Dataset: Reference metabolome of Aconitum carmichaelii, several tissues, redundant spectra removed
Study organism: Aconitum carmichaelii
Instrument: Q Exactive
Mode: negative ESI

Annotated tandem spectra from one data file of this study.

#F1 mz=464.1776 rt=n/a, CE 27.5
top, over 60% at m/z 140.0719 [C7H10NO2-].
mid, 5 to 25% at m/z 59.0138 [C2H3O2-], 61.9884, 71.0139 [C3H3O2-], 89.0245 [C3H5O3-], 101.0245 [C4H5O3-], 119.0352 [C4H7O4-].
low, up to 5% at m/z 113.0246 [C5H5O3-], 125.0246, 323.0983.
-> Formula only (level 4): ion C19H30NO12-; adduct uncertain.

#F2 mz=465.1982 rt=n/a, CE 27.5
top, over 60% at m/z 59.0138 [C2H3O2-], 89.0245 [C3H5O3-].
high, 25 to 60% at m/z 71.0138 [C3H3O2-], 101.0245 [C4H5O3-], 149.0456 [C5H9O5-].
mid, 5 to 25% at m/z 73.0295 [C3H5O2-], 99.0088 [C4H3O3-], 113.0246 [C5H5O3-], 131.0350 [C5H7O4-], 191.0562 [C7H11O6-].
-> C20H33O12-; most likely C20H34O12 as [M-H]-. No structure assigned. Estimated probability 0.95.

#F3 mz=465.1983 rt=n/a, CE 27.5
top, over 60% at m/z 59.0139 [C2H3O2-], 89.0245 [C3H5O3-], 149.0457 [C5H9O5-].
high, 25 to 60% at m/z 71.0139 [C3H3O2-], 101.0245 [C4H5O3-].
mid, 5 to 25% at m/z 73.0296 [C3H5O2-], 99.0089 [C4H3O3-], 125.0246 [C6H5O3-], 131.0351 [C5H7O4-], 191.0563 [C7H11O6-].
-> C20H33O12-; most likely C20H34O12 as [M-H]-. No structure assigned. Estimated probability 0.95.

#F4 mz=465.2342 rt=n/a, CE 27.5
top, over 60% at m/z 59.0138 [C2H3O2-], 89.0245 [C3H5O3-].
high, 25 to 60% at m/z 71.0138 [C3H3O2-], 99.0089 [C4H3O3-], 101.0245 [C4H5O3-], 149.0457 [C5H9O5-].
mid, 5 to 25% at m/z 73.0295 [C3H5O2-], 113.0247 [C5H5O3-], 131.0352 [C5H7O4-], 191.0563 [C7H11O6-].
-> C21H37O11-; most likely C21H38O11 as [M-H]-. No structure assigned. Estimated probability 0.96.

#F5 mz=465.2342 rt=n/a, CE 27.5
top, over 60% at m/z 59.0138 [C2H3O2-].
high, 25 to 60% at m/z 89.0245 [C3H5O3-], 167.1078 [C10H15O2-].
mid, 5 to 25% at m/z 71.0138 [C3H3O2-], 101.0246 [C4H5O3-], 113.0246 [C5H5O3-], 119.0350 [C4H7O4-], 149.0974 [C10H13O-], 179.0563 [C6H11O6-], 405.2116 [C19H33O9- (C2H4O2 lost)].
-> Ion formula C21H37O11-; adduct and structure open. Estimated probability 0.99.
